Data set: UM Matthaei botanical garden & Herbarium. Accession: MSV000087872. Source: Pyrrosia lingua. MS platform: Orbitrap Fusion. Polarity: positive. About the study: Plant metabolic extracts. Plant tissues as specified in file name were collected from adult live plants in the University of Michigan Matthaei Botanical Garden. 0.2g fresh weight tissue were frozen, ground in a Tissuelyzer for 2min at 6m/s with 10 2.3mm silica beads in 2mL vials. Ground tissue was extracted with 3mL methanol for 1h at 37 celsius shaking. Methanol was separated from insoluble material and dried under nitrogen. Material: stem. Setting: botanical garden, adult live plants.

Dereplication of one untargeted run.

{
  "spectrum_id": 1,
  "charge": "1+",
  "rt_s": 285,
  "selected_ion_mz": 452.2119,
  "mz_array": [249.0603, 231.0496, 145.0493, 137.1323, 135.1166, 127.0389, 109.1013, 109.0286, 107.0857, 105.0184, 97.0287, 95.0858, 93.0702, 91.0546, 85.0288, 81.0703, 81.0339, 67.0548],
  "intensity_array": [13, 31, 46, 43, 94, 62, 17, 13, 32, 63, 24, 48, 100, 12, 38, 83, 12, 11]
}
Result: Ion C19H34NO11+, likely [M+NH4]+ of C19H30O11; structure open. Estimated probability 0.99.
Peak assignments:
- 249.0603 C9H13O8+
- 231.0496 C9H11O7+
- 145.0493 C6H9O4+
- 137.1323 C10H17+
- 135.1166 C10H15+
- 127.0389 C6H7O3+
- 109.1013 C8H13+
- 109.0286 C6H5O2+
- 107.0857 C8H11+
- 105.0184 C3H5O4+
- 97.0287 C5H5O2+
- 95.0858 C7H11+
- 93.0702 C7H9+
- 91.0546 C7H7+
- 85.0288 C4H5O2+
- 81.0703 C6H9+
- 81.0339 C5H5O+
- 67.0548 C5H7+

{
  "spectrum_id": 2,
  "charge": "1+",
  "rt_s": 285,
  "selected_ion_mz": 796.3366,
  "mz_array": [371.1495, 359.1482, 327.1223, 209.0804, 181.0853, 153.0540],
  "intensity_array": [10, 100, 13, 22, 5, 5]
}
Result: Ion C38H54NO17+, likely [M+NH4]+ of C38H50O17; structure open. Estimated probability 0.95.
Peak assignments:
- 371.1495 C21H23O6+
- 359.1482 C20H23O6+
- 327.1223 C19H19O5+
- 209.0804 C11H13O4+
- 181.0853 C10H13O3+
- 153.0540 C8H9O3+

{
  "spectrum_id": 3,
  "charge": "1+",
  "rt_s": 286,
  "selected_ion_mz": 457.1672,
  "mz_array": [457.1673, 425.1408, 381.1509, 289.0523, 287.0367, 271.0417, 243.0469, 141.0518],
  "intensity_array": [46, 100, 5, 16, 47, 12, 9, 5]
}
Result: Ion C19H30NaO11+, likely [M+Na]+ of C19H30O11; structure open. Estimated probability 0.99.
Peak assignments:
- 457.1673 C19H30NaO11+ (precursor)
- 425.1408 C18H26NaO10+ (CH4O lost)
- 381.1509 C17H26NaO8+ (C2H4O3 lost)
- 289.0523 C9H14NaO9+
- 287.0367 C9H12NaO9+
- 271.0417 C9H12NaO8+
- 243.0469 C8H12NaO7+
- 141.0518 C5H10NaO3+

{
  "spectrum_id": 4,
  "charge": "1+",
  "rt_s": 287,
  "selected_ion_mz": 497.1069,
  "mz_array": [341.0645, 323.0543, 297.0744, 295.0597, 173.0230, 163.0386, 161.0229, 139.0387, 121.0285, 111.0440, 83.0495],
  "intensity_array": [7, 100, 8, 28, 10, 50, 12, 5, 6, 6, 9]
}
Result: The ion is C25H21O11+. Estimated probability 0.96.
Peak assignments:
- 341.0645 C18H13O7+
- 323.0543 C18H11O6+
- 295.0597 C17H11O5+
- 163.0386 C9H7O3+
- 161.0229 C9H5O3+
- 139.0387 C7H7O3+
- 121.0285 C7H5O2+
- 111.0440 C6H7O2+
- 83.0495 C5H7O+

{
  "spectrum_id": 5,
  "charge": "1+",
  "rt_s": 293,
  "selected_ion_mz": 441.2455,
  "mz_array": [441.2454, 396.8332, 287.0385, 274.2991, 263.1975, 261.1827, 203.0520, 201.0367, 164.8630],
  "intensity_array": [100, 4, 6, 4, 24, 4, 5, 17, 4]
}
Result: Ion C21H38NaO8+, likely [M+Na]+ of C21H38O8; structure open. Estimated probability 0.95.
Peak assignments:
- 441.2454 C21H38NaO8+ (precursor)
- 263.1975 C15H28NaO2+
- 261.1827 C15H26NaO2+
- 203.0520 C6H12NaO6+
- 201.0367 C6H10NaO6+

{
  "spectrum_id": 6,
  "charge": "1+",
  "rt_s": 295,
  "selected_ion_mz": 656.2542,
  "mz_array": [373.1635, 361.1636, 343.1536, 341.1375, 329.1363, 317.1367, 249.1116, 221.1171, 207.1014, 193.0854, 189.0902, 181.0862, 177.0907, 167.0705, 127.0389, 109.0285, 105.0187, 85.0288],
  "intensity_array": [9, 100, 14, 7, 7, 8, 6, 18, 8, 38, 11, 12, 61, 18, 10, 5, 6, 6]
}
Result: Ion C30H42NO15+, likely [M+NH4]+ of C30H38O15; structure open. Estimated probability 0.97.
Ranked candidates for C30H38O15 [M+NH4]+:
- COc1cc(C2Oc3c(OC)cc(CCCO)cc3C2COC2OC(COC(=O)CC(=O)O)C(O)C(O)C2O)cc(OC)c1O (in silico) 0.12
- none of these 0.88
Peak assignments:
- 373.1635 C21H25O6+
- 361.1636 C20H25O6+
- 343.1536 C20H23O5+
- 341.1375 C20H21O5+
- 249.1116 C14H17O4+
- 221.1171 C13H17O3+
- 207.1014 C12H15O3+
- 193.0854 C11H13O3+
- 189.0902 C12H13O2+
- 181.0862 C10H13O3+
- 177.0907 C11H13O2+
- 167.0705 C9H11O3+
- 127.0389 C6H7O3+
- 109.0285 C6H5O2+
- 105.0187 C3H5O4+
- 85.0288 C4H5O2+

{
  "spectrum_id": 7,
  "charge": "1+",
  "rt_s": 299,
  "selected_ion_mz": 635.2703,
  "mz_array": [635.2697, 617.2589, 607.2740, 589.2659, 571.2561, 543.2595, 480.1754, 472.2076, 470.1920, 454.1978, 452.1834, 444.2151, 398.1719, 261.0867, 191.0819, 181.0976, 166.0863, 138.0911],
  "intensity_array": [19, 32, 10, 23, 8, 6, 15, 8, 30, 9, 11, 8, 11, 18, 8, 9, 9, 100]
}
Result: Ion C33H39N4O9+, likely [M+H]+ of C33H38N4O9; structure open. Class: Tetrapyrroles and derivatives. Estimated probability 0.92.
Peak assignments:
- 635.2697 C33H39N4O9+ (precursor)
- 617.2589 C33H37N4O8+ (H2O lost)
- 607.2740 C32H39N4O8+ (CO lost)
- 589.2659 C32H37N4O7+ (CH2O2 lost)
- 571.2561 C32H35N4O6+ (CH2O2 + H2O lost)
- 480.1754 C25H26N3O7+
- 472.2076 C24H30N3O7+
- 470.1920 C24H28N3O7+
- 454.1978 C24H28N3O6+
- 398.1719 C21H24N3O5+
- 261.0867 C13H13N2O4+
- 191.0819 C10H11N2O2+
- 181.0976 C9H13N2O2+
- 166.0863 C9H12NO2+
- 138.0911 C8H12NO+

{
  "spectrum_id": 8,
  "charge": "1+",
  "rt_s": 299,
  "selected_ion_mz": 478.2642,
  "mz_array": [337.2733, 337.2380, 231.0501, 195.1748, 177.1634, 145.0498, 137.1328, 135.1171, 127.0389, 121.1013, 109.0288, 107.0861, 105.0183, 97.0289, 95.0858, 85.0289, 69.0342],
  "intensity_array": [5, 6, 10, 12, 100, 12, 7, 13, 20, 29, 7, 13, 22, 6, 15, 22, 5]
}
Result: Ion C22H40NO10+, likely [M+NH4]+ of C22H36O10; structure open. Estimated probability 0.98.
Peak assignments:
- 337.2733 C21H37O3+
- 337.2380 C20H33O4+
- 231.0501 C9H11O7+
- 195.1748 C13H23O+
- 177.1634 C13H21+
- 145.0498 C6H9O4+
- 137.1328 C10H17+
- 135.1171 C10H15+
- 127.0389 C6H7O3+
- 121.1013 C9H13+
- 109.0288 C6H5O2+
- 107.0861 C8H11+
- 105.0183 C3H5O4+
- 97.0289 C5H5O2+
- 95.0858 C7H11+
- 85.0289 C4H5O2+
- 69.0342 C4H5O+

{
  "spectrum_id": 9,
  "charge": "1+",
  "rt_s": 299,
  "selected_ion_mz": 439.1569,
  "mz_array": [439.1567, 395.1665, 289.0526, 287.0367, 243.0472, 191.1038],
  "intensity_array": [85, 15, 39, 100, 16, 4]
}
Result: Ion C19H28NaO10+, likely [M+Na]+ of C19H28O10; structure open. Estimated probability 0.95.
Peak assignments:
- 439.1567 C19H28NaO10+ (precursor)
- 395.1665 C18H28NaO8+ (CO2 lost)
- 289.0526 C9H14NaO9+
- 287.0367 C9H12NaO9+
- 243.0472 C8H12NaO7+
- 191.1038 C10H16NaO2+

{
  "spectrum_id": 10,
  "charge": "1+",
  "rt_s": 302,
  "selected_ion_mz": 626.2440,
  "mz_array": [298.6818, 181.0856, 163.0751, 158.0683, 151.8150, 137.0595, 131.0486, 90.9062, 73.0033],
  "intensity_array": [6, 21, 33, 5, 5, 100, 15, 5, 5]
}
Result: The ion is C29H40NO14+. Estimated probability 0.96.
Peak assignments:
- 181.0856 C10H13O3+
- 163.0751 C10H11O2+
- 137.0595 C8H9O2+
- 131.0486 C9H7O+

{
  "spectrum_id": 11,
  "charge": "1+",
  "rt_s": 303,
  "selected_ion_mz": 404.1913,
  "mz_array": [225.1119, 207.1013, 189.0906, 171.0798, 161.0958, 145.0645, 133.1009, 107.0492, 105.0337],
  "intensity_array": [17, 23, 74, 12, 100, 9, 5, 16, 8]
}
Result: Ion C18H30NO9+, likely [M+NH4]+ of C18H26O9; structure open. Estimated probability 0.99.
Peak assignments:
- 225.1119 C12H17O4+
- 207.1013 C12H15O3+
- 189.0906 C12H13O2+
- 171.0798 C12H11O+
- 161.0958 C11H13O+
- 145.0645 C10H9O+
- 133.1009 C10H13+
- 107.0492 C7H7O+
- 105.0337 C7H5O+

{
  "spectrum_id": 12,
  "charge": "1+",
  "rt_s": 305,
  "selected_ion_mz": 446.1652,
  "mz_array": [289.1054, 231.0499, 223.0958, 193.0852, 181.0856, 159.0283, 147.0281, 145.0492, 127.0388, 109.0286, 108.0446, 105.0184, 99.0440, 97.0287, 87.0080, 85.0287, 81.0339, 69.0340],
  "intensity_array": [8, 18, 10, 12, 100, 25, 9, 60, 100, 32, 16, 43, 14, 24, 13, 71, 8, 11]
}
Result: Ion C19H28NO11+, likely [M+NH4]+ of C19H24O11; structure open. Class: Organooxygen compounds. Estimated probability 0.97.
Ranked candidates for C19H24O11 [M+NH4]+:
- C=CCc1cc(OC)c(O)c(OC2OC(COC(=O)CC(=O)O)C(O)C(O)C2O)c1 (in silico) 0.11
- none of these 0.89
Peak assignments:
- 231.0499 C9H11O7+
- 223.0958 C12H15O4+
- 193.0852 C11H13O3+
- 181.0856 C10H13O3+
- 159.0283 C6H7O5+
- 147.0281 C5H7O5+
- 145.0492 C6H9O4+
- 127.0388 C6H7O3+
- 109.0286 C6H5O2+
- 105.0184 C3H5O4+
- 99.0440 C5H7O2+
- 97.0287 C5H5O2+
- 87.0080 C3H3O3+
- 85.0287 C4H5O2+
- 81.0339 C5H5O+
- 69.0340 C4H5O+

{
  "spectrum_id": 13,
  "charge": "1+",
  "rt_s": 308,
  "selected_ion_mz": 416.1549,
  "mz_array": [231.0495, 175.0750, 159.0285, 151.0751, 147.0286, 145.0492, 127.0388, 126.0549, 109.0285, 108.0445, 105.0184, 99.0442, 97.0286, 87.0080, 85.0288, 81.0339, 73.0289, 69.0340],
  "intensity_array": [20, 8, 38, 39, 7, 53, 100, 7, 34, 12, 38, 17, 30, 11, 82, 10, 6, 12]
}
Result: Ion C18H26NO10+, likely [M+NH4]+ of C18H22O10; structure open. Estimated probability 0.99.
Peak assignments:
- 231.0495 C9H11O7+
- 175.0750 C11H11O2+
- 159.0285 C6H7O5+
- 151.0751 C9H11O2+
- 147.0286 C5H7O5+
- 145.0492 C6H9O4+
- 127.0388 C6H7O3+
- 109.0285 C6H5O2+
- 105.0184 C3H5O4+
- 99.0442 C5H7O2+
- 97.0286 C5H5O2+
- 87.0080 C3H3O3+
- 85.0288 C4H5O2+
- 81.0339 C5H5O+
- 73.0289 C3H5O2+
- 69.0340 C4H5O+

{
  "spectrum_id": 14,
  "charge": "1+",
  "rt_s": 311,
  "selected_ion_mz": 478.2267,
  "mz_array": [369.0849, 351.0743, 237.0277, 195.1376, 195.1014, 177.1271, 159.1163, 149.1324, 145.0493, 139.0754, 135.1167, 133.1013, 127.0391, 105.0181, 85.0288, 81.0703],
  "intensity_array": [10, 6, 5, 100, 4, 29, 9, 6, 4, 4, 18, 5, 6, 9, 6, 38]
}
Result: Ion C21H36NO11+, likely [M+NH4]+ of C21H32O11; structure open. Estimated probability 0.94.
Peak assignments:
- 195.1376 C12H19O2+
- 195.1014 C11H15O3+
- 177.1271 C12H17O+
- 159.1163 C12H15+
- 149.1324 C11H17+
- 145.0493 C6H9O4+
- 139.0754 C8H11O2+
- 135.1167 C10H15+
- 133.1013 C10H13+
- 127.0391 C6H7O3+
- 105.0181 C3H5O4+
- 85.0288 C4H5O2+
- 81.0703 C6H9+

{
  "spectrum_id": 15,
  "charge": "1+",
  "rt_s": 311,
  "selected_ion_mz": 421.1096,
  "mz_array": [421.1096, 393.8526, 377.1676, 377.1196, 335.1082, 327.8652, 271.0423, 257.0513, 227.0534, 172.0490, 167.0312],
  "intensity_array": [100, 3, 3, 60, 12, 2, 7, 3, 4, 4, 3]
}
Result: Ion C18H22NaO10+, likely [M+Na]+ of C18H22O10; structure open. Estimated probability 0.93.
Peak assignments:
- 421.1096 C18H22NaO10+ (precursor)
- 377.1196 C17H22NaO8+ (CO2 lost)
- 271.0423 C9H12NaO8+
- 257.0513 C7H13O10+
- 227.0534 C8H12NaO6+
- 167.0312 C6H8NaO4+

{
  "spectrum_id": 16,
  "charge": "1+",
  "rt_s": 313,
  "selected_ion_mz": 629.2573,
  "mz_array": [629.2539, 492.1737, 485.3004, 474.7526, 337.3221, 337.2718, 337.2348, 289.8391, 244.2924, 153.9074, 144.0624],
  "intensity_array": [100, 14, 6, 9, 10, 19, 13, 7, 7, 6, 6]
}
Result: Unassigned.

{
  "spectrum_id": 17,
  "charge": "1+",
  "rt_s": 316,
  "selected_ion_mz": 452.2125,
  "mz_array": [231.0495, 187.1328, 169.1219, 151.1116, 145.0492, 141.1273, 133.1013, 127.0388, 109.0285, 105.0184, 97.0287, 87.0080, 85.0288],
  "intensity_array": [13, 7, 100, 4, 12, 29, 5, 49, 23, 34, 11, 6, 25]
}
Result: Ion C19H34NO11+, likely [M+NH4]+ of C19H30O11; structure open. Estimated probability 0.95.
Peak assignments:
- 231.0495 C9H11O7+
- 187.1328 C10H19O3+
- 169.1219 C10H17O2+
- 151.1116 C10H15O+
- 145.0492 C6H9O4+
- 141.1273 C9H17O+
- 133.1013 C10H13+
- 127.0388 C6H7O3+
- 109.0285 C6H5O2+
- 105.0184 C3H5O4+
- 97.0287 C5H5O2+
- 87.0080 C3H3O3+
- 85.0288 C4H5O2+

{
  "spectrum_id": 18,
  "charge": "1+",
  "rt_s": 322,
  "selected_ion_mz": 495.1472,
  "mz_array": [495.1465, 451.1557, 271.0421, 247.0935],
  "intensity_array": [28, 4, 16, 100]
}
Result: Ion C21H28NaO12+, likely [M+Na]+ of C21H28O12; structure open. Estimated probability 0.99.
Peak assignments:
- 495.1465 C21H28NaO12+ (precursor)
- 451.1557 C20H28NaO10+ (CO2 lost)
- 271.0421 C9H12NaO8+
- 247.0935 C12H16NaO4+

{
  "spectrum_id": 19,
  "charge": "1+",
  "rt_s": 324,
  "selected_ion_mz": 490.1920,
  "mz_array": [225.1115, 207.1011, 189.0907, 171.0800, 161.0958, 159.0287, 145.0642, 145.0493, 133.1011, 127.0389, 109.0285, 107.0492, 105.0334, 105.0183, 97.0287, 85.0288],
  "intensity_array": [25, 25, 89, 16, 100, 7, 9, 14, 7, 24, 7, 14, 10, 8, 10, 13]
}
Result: Ion C21H32NO12+, likely [M+NH4]+ of C21H28O12; structure open. Estimated probability 0.96.
Peak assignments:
- 225.1115 C12H17O4+
- 207.1011 C12H15O3+
- 189.0907 C12H13O2+
- 171.0800 C12H11O+
- 161.0958 C11H13O+
- 159.0287 C6H7O5+
- 145.0642 C10H9O+
- 145.0493 C6H9O4+
- 133.1011 C10H13+
- 127.0389 C6H7O3+
- 109.0285 C6H5O2+
- 107.0492 C7H7O+
- 105.0334 C7H5O+
- 105.0183 C3H5O4+
- 97.0287 C5H5O2+
- 85.0288 C4H5O2+

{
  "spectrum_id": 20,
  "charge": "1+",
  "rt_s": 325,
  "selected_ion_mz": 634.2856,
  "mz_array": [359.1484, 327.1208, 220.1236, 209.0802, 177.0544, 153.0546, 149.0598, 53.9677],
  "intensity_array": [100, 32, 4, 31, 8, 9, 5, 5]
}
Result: Ion C32H44NO12+, likely [M+NH4]+ of C32H40O12; structure open. Estimated probability 0.95.
Ranked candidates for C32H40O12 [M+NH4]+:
- COc1cc(C(O)C(CO)Oc2c(OC)cc(C3Oc4c(OC)cc(CCCO)cc4C3CO)cc2OC)cc(OC)c1O (in silico) 0.11
- COc1cc(CC(CO)Oc2c(OC)cc(C(O)C(CO)Oc3c(OC)cc(C=CCO)cc3OC)cc2OC)ccc1O 0.10
- none of these 0.79
Peak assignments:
- 359.1484 C20H23O6+
- 209.0802 C11H13O4+
- 177.0544 C10H9O3+
- 153.0546 C8H9O3+
- 149.0598 C9H9O2+

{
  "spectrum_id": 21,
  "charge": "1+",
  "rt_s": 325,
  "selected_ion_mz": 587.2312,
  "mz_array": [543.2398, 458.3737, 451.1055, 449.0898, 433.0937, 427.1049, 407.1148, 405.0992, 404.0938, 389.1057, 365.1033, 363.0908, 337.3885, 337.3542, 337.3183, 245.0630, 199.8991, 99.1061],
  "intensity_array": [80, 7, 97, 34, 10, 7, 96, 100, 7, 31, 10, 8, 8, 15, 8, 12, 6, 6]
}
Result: Ion C25H40NaO14+, likely [M+Na]+ of C25H40O14; structure open. Estimated probability 0.98.
Peak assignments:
- 543.2398 C24H40NaO12+ (CO2 lost)
- 451.1055 C15H24NaO14+
- 449.0898 C15H22NaO14+
- 433.0937 C15H22NaO13+
- 427.1049 C13H24NaO14+
- 407.1148 C14H24NaO12+
- 405.0992 C14H22NaO12+
- 389.1057 C14H22NaO11+
- 245.0630 C8H14NaO7+

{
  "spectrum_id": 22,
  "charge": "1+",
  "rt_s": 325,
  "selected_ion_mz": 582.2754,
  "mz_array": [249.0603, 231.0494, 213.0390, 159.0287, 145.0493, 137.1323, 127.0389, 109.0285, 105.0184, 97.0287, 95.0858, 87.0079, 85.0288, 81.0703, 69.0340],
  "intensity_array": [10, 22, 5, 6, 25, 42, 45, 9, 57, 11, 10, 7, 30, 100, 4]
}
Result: Ion C25H44NO14+, likely [M+NH4]+ of C25H40O14; structure open. Estimated probability 0.99.
Peak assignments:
- 249.0603 C9H13O8+
- 231.0494 C9H11O7+
- 213.0390 C9H9O6+
- 159.0287 C6H7O5+
- 145.0493 C6H9O4+
- 137.1323 C10H17+
- 127.0389 C6H7O3+
- 109.0285 C6H5O2+
- 105.0184 C3H5O4+
- 97.0287 C5H5O2+
- 95.0858 C7H11+
- 87.0079 C3H3O3+
- 85.0288 C4H5O2+
- 81.0703 C6H9+
- 69.0340 C4H5O+

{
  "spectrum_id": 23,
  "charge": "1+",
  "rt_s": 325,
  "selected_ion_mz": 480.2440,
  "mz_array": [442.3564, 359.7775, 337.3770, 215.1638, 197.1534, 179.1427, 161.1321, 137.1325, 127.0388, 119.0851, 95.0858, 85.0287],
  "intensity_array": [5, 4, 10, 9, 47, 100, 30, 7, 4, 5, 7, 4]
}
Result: Ion C21H38NO11+, likely [M+NH4]+ of C21H34O11; structure open. Estimated probability 0.91.
Peak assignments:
- 215.1638 C12H23O3+
- 197.1534 C12H21O2+
- 179.1427 C12H19O+
- 161.1321 C12H17+
- 137.1325 C10H17+
- 127.0388 C6H7O3+
- 119.0851 C9H11+
- 95.0858 C7H11+
- 85.0287 C4H5O2+

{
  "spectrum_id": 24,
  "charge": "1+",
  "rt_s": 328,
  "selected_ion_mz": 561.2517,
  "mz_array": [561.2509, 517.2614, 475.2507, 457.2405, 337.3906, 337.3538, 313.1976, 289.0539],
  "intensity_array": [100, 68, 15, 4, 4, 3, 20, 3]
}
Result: Ion C24H42NaO13+, likely [M+Na]+ of C24H42O13; structure open. Another ion of the same compound would help confirm this. Estimated probability 0.91.
Peak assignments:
- 561.2509 C24H42NaO13+ (precursor)
- 517.2614 C23H42NaO11+ (CO2 lost)
- 475.2507 C21H40NaO10+ (C3H2O3 lost)
- 457.2405 C21H38NaO9+
- 313.1976 C15H30NaO5+
- 289.0539 C9H14NaO9+

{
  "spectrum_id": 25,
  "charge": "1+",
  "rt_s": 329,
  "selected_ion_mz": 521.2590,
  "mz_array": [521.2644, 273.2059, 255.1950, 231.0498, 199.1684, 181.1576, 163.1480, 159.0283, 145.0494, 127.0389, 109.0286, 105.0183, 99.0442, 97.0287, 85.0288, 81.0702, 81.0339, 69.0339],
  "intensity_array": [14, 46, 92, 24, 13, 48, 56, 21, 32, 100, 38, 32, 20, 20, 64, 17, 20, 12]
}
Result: The ion is C24H41O12+. Estimated probability 0.99.
Peak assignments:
- 521.2644 C24H41O12+ (precursor)
- 273.2059 C15H29O4+
- 255.1950 C15H27O3+
- 231.0498 C9H11O7+
- 163.1480 C12H19+
- 159.0283 C6H7O5+
- 145.0494 C6H9O4+
- 127.0389 C6H7O3+
- 109.0286 C6H5O2+
- 105.0183 C3H5O4+
- 99.0442 C5H7O2+
- 97.0287 C5H5O2+
- 85.0288 C4H5O2+
- 81.0702 C6H9+
- 81.0339 C5H5O+
- 69.0339 C4H5O+

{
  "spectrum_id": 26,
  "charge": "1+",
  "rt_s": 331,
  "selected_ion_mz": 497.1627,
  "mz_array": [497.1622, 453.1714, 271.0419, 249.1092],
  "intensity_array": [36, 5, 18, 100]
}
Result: Ion C21H30NaO12+, likely [M+Na]+ of C21H30O12; structure open. Estimated probability 0.97.
Peak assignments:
- 497.1622 C21H30NaO12+ (precursor)
- 453.1714 C20H30NaO10+ (CO2 lost)
- 271.0419 C9H12NaO8+
- 249.1092 C12H18NaO4+

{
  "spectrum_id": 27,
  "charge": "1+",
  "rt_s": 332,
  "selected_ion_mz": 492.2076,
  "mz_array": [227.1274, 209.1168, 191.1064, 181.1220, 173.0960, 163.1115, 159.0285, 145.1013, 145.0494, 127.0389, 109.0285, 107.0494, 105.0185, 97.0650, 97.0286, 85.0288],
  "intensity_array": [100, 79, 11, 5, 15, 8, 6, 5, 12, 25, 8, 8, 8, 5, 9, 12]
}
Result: Ion C21H34NO12+, likely [M+NH4]+ of C21H30O12; structure open. Estimated probability 0.99.
Ranked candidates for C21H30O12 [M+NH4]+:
- O=C(O)CC(=O)OCC1OC(OCCC=CCC2C(=O)CCC2CC(=O)O)C(O)C(O)C1O (in silico) 0.12
- none of these 0.88
Peak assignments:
- 227.1274 C12H19O4+
- 209.1168 C12H17O3+
- 191.1064 C12H15O2+
- 181.1220 C11H17O2+
- 173.0960 C12H13O+
- 163.1115 C11H15O+
- 159.0285 C6H7O5+
- 145.1013 C11H13+
- 145.0494 C6H9O4+
- 127.0389 C6H7O3+
- 109.0285 C6H5O2+
- 107.0494 C7H7O+
- 105.0185 C3H5O4+
- 97.0650 C6H9O+
- 97.0286 C5H5O2+
- 85.0288 C4H5O2+

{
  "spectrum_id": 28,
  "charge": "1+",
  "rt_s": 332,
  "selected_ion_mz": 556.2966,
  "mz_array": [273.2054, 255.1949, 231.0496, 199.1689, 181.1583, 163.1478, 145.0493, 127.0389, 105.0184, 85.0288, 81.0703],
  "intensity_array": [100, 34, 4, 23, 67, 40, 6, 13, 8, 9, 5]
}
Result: Ion C24H46NO13+, likely [M+NH4]+ of C24H42O13; structure open. Estimated probability 0.97.
Peak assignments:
- 273.2054 C15H29O4+
- 255.1949 C15H27O3+
- 231.0496 C9H11O7+
- 199.1689 C12H23O2+
- 181.1583 C12H21O+
- 163.1478 C12H19+
- 145.0493 C6H9O4+
- 127.0389 C6H7O3+
- 105.0184 C3H5O4+
- 85.0288 C4H5O2+
- 81.0703 C6H9+

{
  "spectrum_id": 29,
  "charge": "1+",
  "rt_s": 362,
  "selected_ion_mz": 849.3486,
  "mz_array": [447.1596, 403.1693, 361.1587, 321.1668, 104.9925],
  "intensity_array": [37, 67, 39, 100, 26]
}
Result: No confident match or formula.
